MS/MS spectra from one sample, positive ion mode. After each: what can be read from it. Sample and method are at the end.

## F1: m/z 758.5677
73.0286:3, 86.0967:17 (C5H12N+), 124.9998:7 (C2H6O4P+), 184.0727:100 (C5H15NO4P+), 306.2160:3, 569.7051:4, 758.5744:12 (precursor)
Result: phosphatidylcholine; PC 34:2; C42H80NO8P; [M+H]+. Sum composition; the individual chains are not resolved. Elutes at 17.8 min.

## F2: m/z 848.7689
67.0546:28 (C5H7+), 69.0704:12 (C5H9+), 71.0858:19 (C5H11+), 81.0703:37 (C6H9+), 83.0857:23 (C6H11+), 93.0701:6 (C7H9+), 95.0858:48 (C7H11+), 97.1016:11 (C7H13+), 105.0699:5 (C8H9+), 109.1010:22 (C8H13+), 121.1011:8 (C9H13+), 123.1173:7 (C9H15+), 135.1162:8 (C10H15+), 197.1734:5, 205.8084:5, 263.2351:6, 549.4810:58, 551.4996:46, 575.5034:100 (C37H67O4+), 577.5186:43 (C37H69O4+), 603.5317:10
Result: [M+NH4]+ of TG 50:2, C53H98O6 (rule-based lipid annotation). Elutes at 17.4 min.

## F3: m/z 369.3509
67.0547:6 (C5H7+), 69.0705:8 (C5H9+), 71.0860:5 (C5H11+), 81.0702:18 (C6H9+), 83.0860:9 (C6H11+), 93.0702:8 (C7H9+), 95.0857:23 (C7H11+), 97.1018:5 (C7H13+), 105.0701:7 (C8H9+), 107.0856:10 (C8H11+), 109.1013:19 (C8H13+), 111.1169:4 (C8H15+), 119.0856:8 (C9H11+), 121.1010:8 (C9H13+), 123.1167:8 (C9H15+), 133.1009:8 (C10H13+), 135.1167:17 (C10H15+), 147.1165:26 (C11H15+), 149.1321:10 (C11H17+), 161.1321:26 (C12H17+), 175.1474:12 (C13H19+), 189.1637:5 (C14H21+), 201.1643:5 (C15H21+), 203.1796:5 (C15H23+), 215.1792:5 (C16H23+), 233.2260:5 (C17H29+), 243.2108:5 (C18H27+), 369.3503:100 (precursor)
Result: Composition C27H45+; not identified further. May be an in-source fragment. Estimated probability 1.00. Elutes at 17.1 min.

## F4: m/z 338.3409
55.0549:6 (C4H7+), 57.0706:11 (C4H9+), 67.0545:5 (C5H7+), 69.0704:32 (C5H9+), 71.0859:8 (C5H11+), 81.0702:11 (C6H9+), 83.0857:12 (C6H11+), 95.0858:7 (C7H11+), 97.0650:6 (C6H9O+), 97.1016:11 (C7H13+), 114.0912:10 (C6H12NO+), 135.1155:10, 175.1256:6, 213.1788:5, 298.3276:6, 303.3044:8 (C22H39+ (H2O + NH3 lost)), 321.3153:22 (C22H41O+ (NH3 lost)), 338.3403:100 (precursor)
Result: Composition C22H44NO+; not identified further. Estimated probability 1.00. Elutes at 17.1 min.

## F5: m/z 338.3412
55.0548:7 (C4H7+), 57.0704:9 (C4H9+), 69.0701:21 (C5H9+), 71.0860:6 (C5H11+), 81.0703:10 (C6H9+), 83.0857:18 (C6H11+), 95.0857:7 (C7H11+), 97.1012:9 (C7H13+), 100.0751:4 (C5H10NO+), 107.0858:5 (C8H11+), 109.1012:6 (C8H13+), 111.0805:6, 111.1172:4 (C8H15+), 135.1164:6 (C10H15+), 181.2007:4, 303.3033:9, 321.3135:19, 338.3408:100 (precursor)
Result: C22H43NO, seen as [M+H]+: FA 22:1 amide. Elutes at 18.0 min.

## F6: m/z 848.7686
67.0548:27 (C5H7+), 69.0706:12 (C5H9+), 71.0862:14 (C5H11+), 81.0704:40 (C6H9+), 83.0861:26 (C6H11+), 95.0859:56 (C7H11+), 97.1016:9 (C7H13+), 104.0668:5, 105.0704:7 (C8H9+), 109.1009:8 (C8H13+), 121.1009:10 (C9H13+), 123.1168:7 (C9H15+), 135.1173:8 (C10H15+), 194.9562:7, 268.0037:7, 549.4843:46, 551.5007:42, 575.5010:100, 577.5118:30, 697.8738:7
Result: triacylglycerol; TG 50:2; C53H98O6; [M+NH4]+. Elutes at 17.9 min.

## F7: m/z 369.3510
57.0706:4 (C4H9+), 67.0549:7 (C5H7+), 69.0704:7 (C5H9+), 81.0703:19 (C6H9+), 83.0859:9 (C6H11+), 91.0545:5 (C7H7+), 93.0703:7 (C7H9+), 95.0858:26 (C7H11+), 97.1013:6 (C7H13+), 105.0698:8 (C8H9+), 107.0858:9 (C8H11+), 109.1013:20 (C8H13+), 119.0853:11 (C9H11+), 121.1007:8 (C9H13+), 123.1169:8 (C9H15+), 133.1010:8 (C10H13+), 135.1166:21 (C10H15+), 147.1166:26 (C11H15+), 149.1320:11 (C11H17+), 161.1321:29 (C12H17+), 163.1477:5 (C12H19+), 175.1478:13 (C13H19+), 189.1635:7 (C14H21+), 201.1630:5 (C15H21+), 203.1785:5, 215.1793:7 (C16H23+), 243.2105:5 (C18H27+), 369.3507:100 (precursor)
Result: Composition C27H45+; not identified further. Estimated probability 1.00. Elutes at 18.2 min.

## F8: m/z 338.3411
55.0547:9 (C4H7+), 57.0705:5 (C4H9+), 69.0702:11 (C5H9+), 71.0862:5 (C5H11+), 83.0858:9 (C6H11+), 95.0857:10 (C7H11+), 97.1013:7 (C7H13+), 107.0856:6 (C8H11+), 109.1010:7 (C8H13+), 149.1309:5, 303.3044:9 (C22H39+ (H2O + NH3 lost)), 321.3141:20 (C22H41O+ (NH3 lost)), 338.3405:100 (precursor)
Result: Composition C22H44NO+; not identified further. Estimated probability 1.00. Elutes at 17.6 min.

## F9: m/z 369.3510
57.0705:4 (C4H9+), 67.0549:8 (C5H7+), 69.0704:10 (C5H9+), 71.0859:5 (C5H11+), 81.0703:18 (C6H9+), 83.0860:9 (C6H11+), 93.0701:9 (C7H9+), 95.0858:20 (C7H11+), 97.1013:6 (C7H13+), 105.0701:9 (C8H9+), 107.0856:10 (C8H11+), 109.1014:19 (C8H13+), 111.1168:4 (C8H15+), 119.0851:6 (C9H11+), 121.1012:8 (C9H13+), 123.1167:7 (C9H15+), 133.1011:10 (C10H13+), 135.1165:21 (C10H15+), 147.1166:26 (C11H15+), 149.1318:10 (C11H17+), 161.1320:29 (C12H17+), 163.1468:6, 175.1478:12 (C13H19+), 203.1792:5 (C15H23+), 215.1787:5 (C16H23+), 243.2103:5 (C18H27+), 259.2413:5 (C19H31+), 369.3504:100 (precursor)
Result: Composition C27H45+; not identified further. May be an in-source fragment. Estimated probability 1.00. Elutes at 18.0 min.

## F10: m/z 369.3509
57.0704:4 (C4H9+), 67.0548:9 (C5H7+), 69.0704:8 (C5H9+), 81.0703:22 (C6H9+), 83.0859:9 (C6H11+), 93.0700:8 (C7H9+), 95.0859:25 (C7H11+), 97.1016:7 (C7H13+), 105.0701:9 (C8H9+), 107.0858:9 (C8H11+), 109.1013:20 (C8H13+), 111.1167:4 (C8H15+), 119.0857:9 (C9H11+), 121.1012:9 (C9H13+), 123.1171:8 (C9H15+), 133.1011:7 (C10H13+), 135.1166:18 (C10H15+), 147.1165:26 (C11H15+), 149.1324:12 (C11H17+), 161.1323:27 (C12H17+), 175.1474:12 (C13H19+), 189.1632:6 (C14H21+), 203.1786:4, 215.1794:7 (C16H23+), 233.2251:5, 243.2101:5 (C18H27+), 259.2418:5 (C19H31+), 369.3506:100 (precursor)
Result: Composition C27H45+; not identified further. Likely class: Steroids and steroid derivatives. May be an in-source fragment. Estimated probability 1.00. Elutes at 17.8 min.

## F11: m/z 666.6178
51.0385:5, 57.0706:5 (C4H9+), 69.0703:7 (C5H9+), 77.0184:5, 81.0701:8 (C6H9+), 95.0862:20 (C7H11+), 109.1018:5 (C8H13+), 115.0536:5 (C9H7+), 122.1152:5, 123.1165:7 (C9H15+), 133.1016:7 (C10H13+), 135.1165:10 (C10H15+), 147.1163:21 (C11H15+), 161.1326:12 (C12H17+), 175.1481:6 (C13H19+), 202.9890:5, 243.2102:5 (C18H27+), 369.3506:100 (C27H45+), 464.1992:5, 621.3047:5, 644.8650:6
Result: CE 18:2, C45H76O2, [M+NH4]+; cholesteryl ester by its class-specific fragments. The chain is known only by its carbons and double bonds. Elutes at 17.6 min.

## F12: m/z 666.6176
57.0705:5 (C4H9+), 81.0702:7 (C6H9+), 95.0858:6 (C7H11+), 123.9869:3, 133.1005:6 (C10H13+), 135.1164:7 (C10H15+), 147.1165:23 (C11H15+), 149.1326:4, 161.1322:14 (C12H17+), 175.1486:5 (C13H19+), 369.3508:100 (C27H45+), 447.5242:4, 458.8561:4
Result: cholesteryl ester; CE 18:2; C45H76O2; [M+NH4]+. Elutes at 17.1 min.

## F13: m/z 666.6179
81.0705:9 (C6H9+), 95.0859:12 (C7H11+), 109.1010:9 (C8H13+), 120.9912:7, 147.1159:22, 149.1330:6 (C11H17+), 161.1320:13 (C12H17+), 169.9403:7, 293.8261:6, 298.1788:5, 345.6794:6, 369.3503:100 (C27H45+)
Result: Level 3: CE 18:2 | C45H76O2 | [M+NH4]+. Elutes at 18.0 min.

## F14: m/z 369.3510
67.0548:6 (C5H7+), 69.0704:8 (C5H9+), 71.0860:5 (C5H11+), 81.0703:18 (C6H9+), 83.0858:7 (C6H11+), 93.0701:6 (C7H9+), 95.0859:21 (C7H11+), 97.1017:7 (C7H13+), 105.0701:6 (C8H9+), 107.0856:7 (C8H11+), 109.1012:19 (C8H13+), 111.1167:4 (C8H15+), 119.0855:7 (C9H11+), 121.1011:7 (C9H13+), 123.1167:7 (C9H15+), 133.1010:9 (C10H13+), 135.1165:19 (C10H15+), 147.1164:25 (C11H15+), 149.1323:9 (C11H17+), 161.1322:25 (C12H17+), 163.1475:5 (C12H19+), 175.1474:11 (C13H19+), 189.1626:6, 203.1796:5 (C15H23+), 215.1794:6 (C16H23+), 243.2101:4 (C18H27+), 259.2409:4, 369.3503:100 (precursor)
Result: Composition C27H45+; not identified further. May be an in-source fragment. Estimated probability 1.00. Elutes at 17.3 min.

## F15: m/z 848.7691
67.0546:32 (C5H7+), 69.0702:26 (C5H9+), 71.0859:29 (C5H11+), 79.0545:9 (C6H7+), 81.0704:42 (C6H9+), 83.0856:25 (C6H11+), 85.1014:23 (C6H13+), 93.0700:12 (C7H9+), 95.0858:51 (C7H11+), 97.1014:10 (C7H13+), 109.1012:13 (C8H13+), 123.1165:7 (C9H15+), 135.1164:10 (C10H15+), 149.1320:5 (C11H17+), 184.9390:6, 207.2409:37, 352.1927:6, 420.1210:5, 439.1052:6, 549.4897:53 (C35H65O4+), 551.5010:56, 575.5035:100 (C37H67O4+), 577.5165:37, 603.5287:9, 681.9233:5
Result: triacylglycerol; TG 50:2; C53H98O6; [M+NH4]+. Elutes at 17.2 min.

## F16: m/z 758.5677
55.0756:2, 56.0038:3, 67.0378:3, 73.0289:3, 80.0796:2, 86.0969:15 (C5H12N+), 124.9999:11 (C2H6O4P+), 184.0730:100 (C5H15NO4P+), 700.1360:3, 742.2850:3, 758.5655:6 (precursor)
Result: PC 34:2, C42H80NO8P, [M+H]+; phosphatidylcholine by its class-specific fragments. Elutes at 18.0 min.

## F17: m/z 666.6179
57.0705:6 (C4H9+), 59.9228:5, 81.0704:10 (C6H9+), 95.0858:20 (C7H11+), 109.1013:8 (C8H13+), 135.1165:20 (C10H15+), 147.1161:11 (C11H15+), 161.1322:8 (C12H17+), 175.1472:5, 208.8810:21, 257.8238:6, 368.0909:5, 369.3511:100 (C27H45+), 388.3082:6
Result: Fragments are those of a cholesteryl ester. Mass fits CE 18:2, C45H76O2, as [M+NH4]+. Elutes at 17.8 min.

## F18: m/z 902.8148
67.0548:22 (C5H7+), 69.0705:22 (C5H9+), 79.0546:4 (C6H7+), 81.0702:29 (C6H9+), 83.0859:19 (C6H11+), 93.0700:5 (C7H9+), 95.0859:35 (C7H11+), 97.1013:14 (C7H13+), 107.0853:3, 109.1010:14 (C8H13+), 111.1171:3, 121.1009:11 (C9H13+), 135.1165:10 (C10H15+), 149.1319:3, 265.2518:4, 269.1802:3, 304.2615:3, 587.9879:3, 601.5142:19, 602.5169:10 (C38H68NO4+), 603.5331:100 (C39H71O4+), 605.5502:24 (C39H73O4+), 784.1588:3
Result: [M+NH4]+ of TG 54:3, C57H104O6 (rule-based lipid annotation). Elutes at 17.4 min.

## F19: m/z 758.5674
86.0969:17 (C5H12N+), 124.9994:6 (C2H6O4P+), 136.9741:2, 184.0728:100 (C5H15NO4P+), 243.9067:3, 278.8757:3, 316.8461:3, 339.6638:3, 513.3853:3, 758.5616:5 (precursor)
Result: Level 3: PC 34:2 | C42H80NO8P | [M+H]+. Elutes at 17.6 min.

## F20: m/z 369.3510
67.0547:5 (C5H7+), 69.0704:10 (C5H9+), 71.0860:5 (C5H11+), 81.0704:21 (C6H9+), 83.0860:9 (C6H11+), 93.0701:6 (C7H9+), 95.0858:22 (C7H11+), 97.1017:6 (C7H13+), 105.0700:8 (C8H9+), 107.0856:10 (C8H11+), 109.1013:19 (C8H13+), 119.0854:7 (C9H11+), 121.1010:8 (C9H13+), 123.1168:8 (C9H15+), 133.1010:7 (C10H13+), 135.1165:20 (C10H15+), 147.1165:23 (C11H15+), 149.1322:12 (C11H17+), 161.1322:29 (C12H17+), 163.1474:5 (C12H19+), 175.1476:11 (C13H19+), 189.1633:7 (C14H21+), 201.1632:4 (C15H21+), 203.1789:5 (C15H23+), 215.1783:7, 243.2102:5 (C18H27+), 259.2407:5, 369.3503:100 (precursor)
Result: Composition C27H45+; not identified further. May be an in-source fragment. Estimated probability 1.00. Elutes at 17.6 min.

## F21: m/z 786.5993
60.0813:4, 86.0970:23 (C5H12N+), 124.9994:6 (C2H6O4P+), 184.0729:100 (C5H15NO4P+), 556.7184:4, 616.6597:3
Result: [M+H]+ of PC 36:2, C44H84NO8P (rule-based lipid annotation). Elutes at 17.7 min.

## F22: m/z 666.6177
81.0700:7 (C6H9+), 95.0855:9 (C7H11+), 109.1009:16 (C8H13+), 119.0854:8 (C9H11+), 123.1170:5 (C9H15+), 133.1014:5 (C10H13+), 135.1160:8 (C10H15+), 147.1162:24 (C11H15+), 153.8303:4, 161.1322:15 (C12H17+), 175.1471:8, 369.3512:100 (C27H45+)
Result: Fragments are those of a cholesteryl ester. Mass fits CE 18:2, C45H76O2, as [M+NH4]+. Elutes at 17.3 min.

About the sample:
Sample origin: Homo sapiens
MS platform: Q-Exactive HF
Treatment: after mindfulness training
Time: after training
Study: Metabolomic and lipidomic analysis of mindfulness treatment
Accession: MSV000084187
